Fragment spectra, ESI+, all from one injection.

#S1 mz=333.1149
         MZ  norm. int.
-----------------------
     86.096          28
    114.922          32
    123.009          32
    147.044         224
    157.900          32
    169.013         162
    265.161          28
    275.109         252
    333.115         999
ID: No annotation. Eluted at 105 s.

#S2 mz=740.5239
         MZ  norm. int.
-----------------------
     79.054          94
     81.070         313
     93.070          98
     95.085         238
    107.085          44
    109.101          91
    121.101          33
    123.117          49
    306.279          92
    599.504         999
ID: Lipid: PE 36:4 (C41H74NO8P, [M+H]+). Eluted at 221 s.
Peak formulas, by exact mass: m/z 79.054 C6H7+; m/z 81.070 C6H9+; m/z 93.070 C7H9+; m/z 95.085 C7H11+; m/z 107.085 C8H11+; m/z 109.101 C8H13+; m/z 123.117 C9H15+; m/z 306.279 C20H36NO+; m/z 599.504 C39H67O4+

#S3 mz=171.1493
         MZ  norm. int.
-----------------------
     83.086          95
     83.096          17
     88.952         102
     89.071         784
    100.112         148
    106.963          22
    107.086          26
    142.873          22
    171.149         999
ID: Likely formula C9H18N2O ([M+H]+, ion C9H19N2O+). Estimated probability 0.93. Eluted at 97 s.
Peak formulas, by exact mass: m/z 83.086 C6H11+; m/z 89.071 C3H9N2O+; m/z 100.112 C6H14N+; m/z 171.149 C9H19N2O+ precursor
Candidates for C9H18N2O [M+H]+, with the chance of each: 2-amino-N-cyclohexylpropanamide, CC(N)C(=O)NC1CCCCC1 (0.04); 2-(methylamino)-N-(1-methylcyclopentyl)acetamide, CNCC(=O)NC1(C)CCCC1 (0.04); 1-Cyclohexyl-3-ethylurea, CCNC(=O)NC1CCCCC1 (0.04); not listed (0.88)

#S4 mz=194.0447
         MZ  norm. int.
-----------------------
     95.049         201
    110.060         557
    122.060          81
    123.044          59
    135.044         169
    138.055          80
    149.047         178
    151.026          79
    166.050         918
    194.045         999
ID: The ion is C9H8NO4+. Estimated probability 1.00. Eluted at 134 s.
Peak formulas, by exact mass: m/z 95.049 C6H7O+; m/z 110.060 C6H8NO+; m/z 122.060 C7H8NO+; m/z 123.044 C7H7O2+; m/z 135.044 C8H7O2+; m/z 138.055 C7H8NO2+; m/z 149.047 C8H7NO2+•; m/z 166.050 C8H8NO3+; m/z 194.045 C9H8NO4+ precursor

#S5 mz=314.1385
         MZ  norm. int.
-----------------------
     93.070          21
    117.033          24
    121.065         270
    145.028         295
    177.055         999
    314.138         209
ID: feruloyltyramine, C18H19NO4, [M+H]+, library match (level 2). SMILES COc1cc(C=CC(=O)NCCc2ccc(O)cc2)ccc1O A positional isomer or stereoisomer could give the same spectrum. Eluted at 181 s.
Peak formulas, by exact mass: m/z 93.070 C7H9+; m/z 117.033 C8H5O+; m/z 121.065 C8H9O+; m/z 145.028 C9H5O2+; m/z 177.055 C10H9O3+ feruloyl acylium; m/z 314.138 C18H20NO4+ precursor

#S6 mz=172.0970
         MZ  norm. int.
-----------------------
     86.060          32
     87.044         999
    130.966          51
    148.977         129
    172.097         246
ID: The ion is C8H14NO3+. Possibly formed in the source. Estimated probability 0.94. Eluted at 193 s.
Peak formulas, by exact mass: m/z 87.044 C4H7O2+; m/z 172.097 C8H14NO3+ precursor

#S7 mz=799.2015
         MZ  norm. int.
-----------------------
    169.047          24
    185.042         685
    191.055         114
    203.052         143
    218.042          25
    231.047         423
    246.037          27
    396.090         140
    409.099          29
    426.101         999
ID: Unknown. Eluted at 124 s.

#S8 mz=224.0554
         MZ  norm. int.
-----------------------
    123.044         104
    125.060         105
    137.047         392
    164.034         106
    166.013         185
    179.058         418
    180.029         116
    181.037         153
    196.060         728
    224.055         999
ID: The ion is C10H10NO5+. Possibly formed in the source. Estimated probability 1.00. Eluted at 127 s.
Peak formulas, by exact mass: m/z 123.044 C7H7O2+; m/z 125.060 C7H9O2+; m/z 137.047 C7H7NO2+•; m/z 164.034 C8H6NO3+; m/z 166.013 C7H4NO4+; m/z 179.058 C9H9NO3+•; m/z 180.029 C8H6NO4+; m/z 181.037 C8H7NO4+•; m/z 196.060 C9H10NO4+; m/z 224.055 C10H10NO5+ precursor

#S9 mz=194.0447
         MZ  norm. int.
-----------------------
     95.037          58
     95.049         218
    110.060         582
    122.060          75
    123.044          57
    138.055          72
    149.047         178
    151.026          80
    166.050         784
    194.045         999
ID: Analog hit: Coixol | COc1ccc2[nH]c(=O)oc2c1 | [M+H]+ | delta +27.9949 | +CO. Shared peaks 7, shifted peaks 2. That gives C9H7NO4 ([M+H]+). The formula is firmer than the structure. Eluted at 123 s.
Peak formulas, by exact mass: m/z 95.049 C6H7O+; m/z 110.060 C6H8NO+; m/z 122.060 C7H8NO+; m/z 123.044 C7H7O2+; m/z 138.055 C7H8NO2+; m/z 151.026 C7H5NO3+•; m/z 166.050 C8H8NO3+; m/z 194.045 C9H8NO4+ precursor

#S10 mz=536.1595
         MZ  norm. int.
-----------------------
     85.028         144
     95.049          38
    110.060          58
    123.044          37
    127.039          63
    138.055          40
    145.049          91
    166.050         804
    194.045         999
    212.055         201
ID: The ion is C21H30NO15+. Estimated probability 1.00. Eluted at 122 s.
Peak formulas, by exact mass: m/z 85.028 C4H5O2+; m/z 110.060 C6H8NO+; m/z 127.039 C6H7O3+; m/z 145.049 C6H9O4+; m/z 166.050 C8H8NO3+; m/z 194.045 C9H8NO4+; m/z 212.055 C9H10NO5+

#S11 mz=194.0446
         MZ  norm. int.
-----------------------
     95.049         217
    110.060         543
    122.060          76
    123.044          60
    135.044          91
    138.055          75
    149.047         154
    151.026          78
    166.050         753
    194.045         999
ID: The ion is C9H8NO4+. Possibly formed in the source. Estimated probability 1.00. Eluted at 112 s.
Peak formulas, by exact mass: m/z 95.049 C6H7O+; m/z 110.060 C6H8NO+; m/z 122.060 C7H8NO+; m/z 123.044 C7H7O2+; m/z 135.044 C8H7O2+; m/z 138.055 C7H8NO2+; m/z 149.047 C8H7NO2+•; m/z 151.026 C7H5NO3+•; m/z 166.050 C8H8NO3+; m/z 194.045 C9H8NO4+ precursor

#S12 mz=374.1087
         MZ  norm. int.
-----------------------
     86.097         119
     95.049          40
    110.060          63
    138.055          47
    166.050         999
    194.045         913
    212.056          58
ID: The ion is C15H20NO10+. Class: Organooxygen compounds. Estimated probability 1.00. Eluted at 140 s.
Peak formulas, by exact mass: m/z 86.097 C5H12N+; m/z 95.049 C6H7O+; m/z 110.060 C6H8NO+; m/z 138.055 C7H8NO2+; m/z 166.050 C8H8NO3+; m/z 194.045 C9H8NO4+; m/z 212.056 C9H10NO5+

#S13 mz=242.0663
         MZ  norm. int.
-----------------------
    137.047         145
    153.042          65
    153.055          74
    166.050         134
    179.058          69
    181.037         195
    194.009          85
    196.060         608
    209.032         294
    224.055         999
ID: Best ion formula, uncertain: C10H12NO6+. Estimated probability 0.68. Eluted at 110 s.
Peak formulas, by exact mass: m/z 137.047 C7H7NO2+•; m/z 153.055 C8H9O3+; m/z 166.050 C8H8NO3+; m/z 181.037 C8H7NO4+•; m/z 196.060 C9H10NO4+; m/z 209.032 C9H7NO5+•; m/z 224.055 C10H10NO5+

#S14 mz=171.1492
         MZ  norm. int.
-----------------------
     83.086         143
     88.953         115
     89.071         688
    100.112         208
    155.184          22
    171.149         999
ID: Likely formula C9H18N2O ([M+H]+, ion C9H19N2O+). Estimated probability 0.93. Eluted at 103 s.
Peak formulas, by exact mass: m/z 83.086 C6H11+; m/z 89.071 C3H9N2O+; m/z 100.112 C6H14N+; m/z 171.149 C9H19N2O+ precursor
Candidates for C9H18N2O [M+H]+, with the chance of each: 2-amino-N-cyclohexylpropanamide, CC(N)C(=O)NC1CCCCC1 (0.04); 2-(methylamino)-N-(1-methylcyclopentyl)acetamide, CNCC(=O)NC1(C)CCCC1 (0.04); 1-Cyclohexyl-3-ethylurea, CCNC(=O)NC1CCCCC1 (0.04); not listed (0.88)

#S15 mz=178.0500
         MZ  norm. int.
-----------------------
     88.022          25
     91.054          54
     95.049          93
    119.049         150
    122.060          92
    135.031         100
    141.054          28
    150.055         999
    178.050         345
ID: The ion is C9H8NO3+. Estimated probability 1.00. Eluted at 156 s.
Peak formulas, by exact mass: m/z 91.054 C7H7+; m/z 95.049 C6H7O+; m/z 119.049 C8H7O+; m/z 122.060 C7H8NO+; m/z 135.031 C7H5NO2+•; m/z 150.055 C8H8NO2+; m/z 178.050 C9H8NO3+ precursor

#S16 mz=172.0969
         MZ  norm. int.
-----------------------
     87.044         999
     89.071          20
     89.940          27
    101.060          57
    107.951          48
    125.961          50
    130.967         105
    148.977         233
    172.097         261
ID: The ion is C8H14NO3+. Possibly formed in the source. Estimated probability 0.96. Eluted at 140 s.
Peak formulas, by exact mass: m/z 87.044 C4H7O2+; m/z 101.060 C5H9O2+; m/z 172.097 C8H14NO3+ precursor

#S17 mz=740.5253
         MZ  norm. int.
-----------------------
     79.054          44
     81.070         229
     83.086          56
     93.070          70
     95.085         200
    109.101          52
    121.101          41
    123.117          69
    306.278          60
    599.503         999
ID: phosphatidylethanolamine; PE 36:4; C41H74NO8P; [M+H]+. Sum composition; the individual chains are not resolved. Eluted at 205 s.
Peak formulas, by exact mass: m/z 79.054 C6H7+; m/z 81.070 C6H9+; m/z 83.086 C6H11+; m/z 93.070 C7H9+; m/z 95.085 C7H11+; m/z 109.101 C8H13+; m/z 121.101 C9H13+; m/z 123.117 C9H15+; m/z 306.278 C20H36NO+; m/z 599.503 C39H67O4+

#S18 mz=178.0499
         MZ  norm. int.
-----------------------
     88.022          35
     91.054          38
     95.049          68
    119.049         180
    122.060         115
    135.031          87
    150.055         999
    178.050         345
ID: Likely formula C9H7NO3 ([M+H]+, ion C9H8NO3+). Estimated probability 0.80. Eluted at 202 s.
Peak formulas, by exact mass: m/z 95.049 C6H7O+; m/z 119.049 C8H7O+; m/z 122.060 C7H8NO+; m/z 150.055 C8H8NO2+; m/z 178.050 C9H8NO3+ precursor
Candidates for C9H7NO3 [M+H]+, with the chance of each: 5-Methoxyisatin, COc1ccc2c(c1)C(=O)C(=O)N2 (0.18); not listed (0.82)

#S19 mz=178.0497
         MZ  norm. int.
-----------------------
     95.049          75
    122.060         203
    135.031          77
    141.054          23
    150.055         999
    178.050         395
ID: The ion is C9H8NO3+. Estimated probability 1.00. Eluted at 122 s.
Peak formulas, by exact mass: m/z 95.049 C6H7O+; m/z 122.060 C7H8NO+; m/z 150.055 C8H8NO2+; m/z 178.050 C9H8NO3+ precursor

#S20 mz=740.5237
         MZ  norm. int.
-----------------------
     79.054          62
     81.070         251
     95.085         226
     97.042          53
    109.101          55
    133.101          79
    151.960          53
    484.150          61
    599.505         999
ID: [M+H]+ of PE 36:4, C41H74NO8P (rule-based lipid annotation). Only the total of carbons and double bonds is known. Eluted at 190 s.
Peak formulas, by exact mass: m/z 79.054 C6H7+; m/z 81.070 C6H9+; m/z 95.085 C7H11+; m/z 109.101 C8H13+; m/z 133.101 C10H13+; m/z 599.505 C39H67O4+

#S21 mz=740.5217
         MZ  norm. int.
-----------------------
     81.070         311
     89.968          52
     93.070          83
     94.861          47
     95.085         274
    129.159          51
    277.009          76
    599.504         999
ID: Lipid: PE 36:4 (C41H74NO8P, [M+H]+). Eluted at 191 s.
Peak formulas, by exact mass: m/z 81.070 C6H9+; m/z 93.070 C7H9+; m/z 95.085 C7H11+; m/z 599.504 C39H67O4+

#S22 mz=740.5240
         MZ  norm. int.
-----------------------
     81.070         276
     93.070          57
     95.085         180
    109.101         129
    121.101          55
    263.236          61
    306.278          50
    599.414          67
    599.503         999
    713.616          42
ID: PE 36:4, C41H74NO8P, [M+H]+; phosphatidylethanolamine by its class-specific fragments. Only the total of carbons and double bonds is known. Eluted at 200 s.
Peak formulas, by exact mass: m/z 81.070 C6H9+; m/z 93.070 C7H9+; m/z 95.085 C7H11+; m/z 109.101 C8H13+; m/z 121.101 C9H13+; m/z 263.236 C18H31O+; m/z 306.278 C20H36NO+; m/z 599.503 C39H67O4+

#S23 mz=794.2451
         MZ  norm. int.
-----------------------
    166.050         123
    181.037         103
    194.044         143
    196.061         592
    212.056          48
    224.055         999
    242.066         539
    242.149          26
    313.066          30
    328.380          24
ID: No annotation. Eluted at 125 s.

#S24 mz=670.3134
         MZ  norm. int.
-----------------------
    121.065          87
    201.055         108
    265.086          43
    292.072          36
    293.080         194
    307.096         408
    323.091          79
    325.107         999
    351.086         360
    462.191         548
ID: No annotation. Eluted at 230 s.

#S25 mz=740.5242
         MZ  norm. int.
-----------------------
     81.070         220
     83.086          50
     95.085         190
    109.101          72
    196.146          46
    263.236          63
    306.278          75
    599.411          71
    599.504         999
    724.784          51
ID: Level 3: PE 36:4 | C41H74NO8P | [M+H]+. Sum composition; the individual chains are not resolved. Eluted at 195 s.
Peak formulas, by exact mass: m/z 81.070 C6H9+; m/z 83.086 C6H11+; m/z 95.085 C7H11+; m/z 109.101 C8H13+; m/z 263.236 C18H31O+; m/z 306.278 C20H36NO+; m/z 599.504 C39H67O4+

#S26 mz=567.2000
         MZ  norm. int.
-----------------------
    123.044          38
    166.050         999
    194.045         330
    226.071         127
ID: Likely formula C22H31NO15 ([M+NH4]+, ion C22H35N2O15+). Class: Benzoxazines. Estimated probability 0.99. Eluted at 133 s.
Peak formulas, by exact mass: m/z 166.050 C8H8NO3+; m/z 194.045 C9H8NO4+; m/z 226.071 C10H12NO5+
Candidates for C22H31NO15 [M+NH4]+, with the chance of each: COc1ccc2c(c1)OC(OC1OC(CO)C(O)C(OC3OC(CO)C(O)C(O)C3O)C1O)C(=O)N2OC (in silico) (0.07); COc1ccc2c(c1)OC(OC1OC(COC3OC(CO)C(O)C(O)C3O)C(O)C(O)C1O)C(=O)N2OC (in silico) (0.05); COc1ccc2c(c1)OC(OC1OC(CO)C(OC3OC(CO)C(O)C(O)C3O)C(O)C1O)C(=O)N2OC (in silico) (0.04); not listed (0.84)

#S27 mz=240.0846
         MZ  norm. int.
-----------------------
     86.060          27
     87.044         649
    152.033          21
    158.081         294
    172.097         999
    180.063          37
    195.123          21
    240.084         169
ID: Likely formula C9H15NO5 ([M+Na]+, ion C9H15NNaO5+). Class: Carboxylic acids and derivatives. Another ion of the same compound would help confirm this. Estimated probability 0.90. Eluted at 219 s.
Peak formulas, by exact mass: m/z 87.044 C4H7O2+; m/z 158.081 C7H12NO3+; m/z 172.097 C8H14NO3+; m/z 240.084 C9H15NNaO5+ precursor

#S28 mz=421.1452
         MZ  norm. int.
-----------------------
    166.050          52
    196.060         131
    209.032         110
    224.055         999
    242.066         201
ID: Likely formula C16H21NO11 ([M+NH4]+, ion C16H25N2O11+). Estimated probability 0.99. Eluted at 110 s.
Peak formulas, by exact mass: m/z 166.050 C8H8NO3+; m/z 196.060 C9H10NO4+; m/z 209.032 C9H7NO5+•; m/z 224.055 C10H10NO5+; m/z 242.066 C10H12NO6+
Candidates for C16H21NO11 [M+NH4]+, with the chance of each: COc1ccc2c(c1OC)OC(OC1OC(CO)C(O)C(O)C1O)C(=O)N2O (0.30); not listed (0.70)

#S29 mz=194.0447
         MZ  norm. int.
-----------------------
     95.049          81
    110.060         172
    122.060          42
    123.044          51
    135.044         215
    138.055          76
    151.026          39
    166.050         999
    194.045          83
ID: The ion is C9H8NO4+. Possibly formed in the source. Estimated probability 1.00. Eluted at 118 s.
Peak formulas, by exact mass: m/z 95.049 C6H7O+; m/z 110.060 C6H8NO+; m/z 122.060 C7H8NO+; m/z 123.044 C7H7O2+; m/z 135.044 C8H7O2+; m/z 138.055 C7H8NO2+; m/z 166.050 C8H8NO3+; m/z 194.045 C9H8NO4+ precursor

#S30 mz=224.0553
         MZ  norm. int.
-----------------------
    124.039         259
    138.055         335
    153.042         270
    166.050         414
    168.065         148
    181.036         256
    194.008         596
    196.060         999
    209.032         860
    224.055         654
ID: Best ion formula, uncertain: C10H10NO5+. Possibly formed in the source. Estimated probability 0.81. Eluted at 108 s.
Peak formulas, by exact mass: m/z 124.039 C6H6NO2+; m/z 138.055 C7H8NO2+; m/z 153.042 C7H7NO3+•; m/z 166.050 C8H8NO3+; m/z 168.065 C8H10NO3+; m/z 181.036 C8H7NO4+•; m/z 196.060 C9H10NO4+; m/z 209.032 C9H7NO5+•; m/z 224.055 C10H10NO5+ precursor

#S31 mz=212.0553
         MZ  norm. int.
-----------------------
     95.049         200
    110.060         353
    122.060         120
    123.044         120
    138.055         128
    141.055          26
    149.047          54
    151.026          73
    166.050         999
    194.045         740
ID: The ion is C9H10NO5+. Class: Benzoxazines. Estimated probability 1.00. Eluted at 126 s.
Peak formulas, by exact mass: m/z 95.049 C6H7O+; m/z 110.060 C6H8NO+; m/z 122.060 C7H8NO+; m/z 123.044 C7H7O2+; m/z 138.055 C7H8NO2+; m/z 166.050 C8H8NO3+; m/z 194.045 C9H8NO4+

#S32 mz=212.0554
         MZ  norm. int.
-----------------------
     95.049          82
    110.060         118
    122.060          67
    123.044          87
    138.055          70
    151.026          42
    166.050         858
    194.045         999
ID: The ion is C9H10NO5+. Class: Benzoxazines. Estimated probability 1.00. Eluted at 110 s.
Peak formulas, by exact mass: m/z 95.049 C6H7O+; m/z 110.060 C6H8NO+; m/z 122.060 C7H8NO+; m/z 123.044 C7H7O2+; m/z 138.055 C7H8NO2+; m/z 166.050 C8H8NO3+; m/z 194.045 C9H8NO4+

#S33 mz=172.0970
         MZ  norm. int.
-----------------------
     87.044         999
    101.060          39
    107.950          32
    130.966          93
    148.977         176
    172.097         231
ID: The ion is C8H14NO3+. Possibly formed in the source. Estimated probability 0.97. Eluted at 148 s.
Peak formulas, by exact mass: m/z 87.044 C4H7O2+; m/z 172.097 C8H14NO3+ precursor

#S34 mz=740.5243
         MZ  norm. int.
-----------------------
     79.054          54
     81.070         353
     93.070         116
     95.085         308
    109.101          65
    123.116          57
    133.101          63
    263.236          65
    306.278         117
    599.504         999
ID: [M+H]+ of PE 36:4, C41H74NO8P (rule-based lipid annotation). Eluted at 211 s.
Peak formulas, by exact mass: m/z 79.054 C6H7+; m/z 81.070 C6H9+; m/z 93.070 C7H9+; m/z 95.085 C7H11+; m/z 109.101 C8H13+; m/z 123.116 C9H15+; m/z 133.101 C10H13+; m/z 263.236 C18H31O+; m/z 306.278 C20H36NO+; m/z 599.504 C39H67O4+

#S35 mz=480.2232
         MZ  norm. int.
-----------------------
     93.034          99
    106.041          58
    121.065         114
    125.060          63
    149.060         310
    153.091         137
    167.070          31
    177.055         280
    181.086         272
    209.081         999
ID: Likely formula C24H30O9 ([M+NH4]+, ion C24H34NO9+). Estimated probability 0.97. Eluted at 150 s.
Peak formulas, by exact mass: m/z 93.034 C6H5O+; m/z 121.065 C8H9O+; m/z 125.060 C7H9O2+; m/z 149.060 C9H9O2+; m/z 153.091 C9H13O2+; m/z 177.055 C10H9O3+; m/z 181.086 C10H13O3+; m/z 209.081 C11H13O4+

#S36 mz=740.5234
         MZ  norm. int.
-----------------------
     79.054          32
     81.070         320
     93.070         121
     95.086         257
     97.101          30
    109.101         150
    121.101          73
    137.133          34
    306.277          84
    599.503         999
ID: phosphatidylethanolamine; PE 36:4; C41H74NO8P; [M+H]+. Eluted at 226 s.
Peak formulas, by exact mass: m/z 81.070 C6H9+; m/z 93.070 C7H9+; m/z 95.086 C7H11+; m/z 109.101 C8H13+; m/z 121.101 C9H13+; m/z 599.503 C39H67O4+

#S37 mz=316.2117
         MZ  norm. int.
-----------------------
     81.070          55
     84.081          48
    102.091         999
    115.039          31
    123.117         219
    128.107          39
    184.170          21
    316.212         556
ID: Likely formula C16H29NO5 ([M+H]+, ion C16H30NO5+). Class: Fatty Acyls. Estimated probability 0.91. Eluted at 107 s.
Peak formulas, by exact mass: m/z 81.070 C6H9+; m/z 84.081 C5H10N+; m/z 102.091 C5H12NO+; m/z 123.117 C9H15+; m/z 316.212 C16H30NO5+ precursor
Candidates for C16H29NO5 [M+H]+, with the chance of each: COC(=O)CCC(=O)OCCN1C(C)(C)CC(O)CC1(C)C (0.11); CC1(C)CC(OC(=O)CCCC(=O)O)CC(C)(C)N1CCO (in silico) (0.03); COC(=O)CCC(=O)OC1CC(C)(C)N(CCO)C(C)(C)C1 (in silico) (0.03); not listed (0.83)

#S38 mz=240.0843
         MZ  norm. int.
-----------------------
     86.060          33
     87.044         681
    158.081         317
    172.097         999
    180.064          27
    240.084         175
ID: Likely formula C9H15NO5 ([M+Na]+, ion C9H15NNaO5+). Class: Carboxylic acids and derivatives. Another ion of the same compound would help confirm this. Estimated probability 0.92. Eluted at 225 s.
Peak formulas, by exact mass: m/z 87.044 C4H7O2+; m/z 158.081 C7H12NO3+; m/z 172.097 C8H14NO3+; m/z 240.084 C9H15NNaO5+ precursor

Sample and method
Source: Zea mays, Bacillus subtilis
Acquired on: Q-Exactive
Preparation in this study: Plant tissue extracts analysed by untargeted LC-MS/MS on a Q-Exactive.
Material: root
Time: time point T3
Dataset: Corn Time Laps II
Accession: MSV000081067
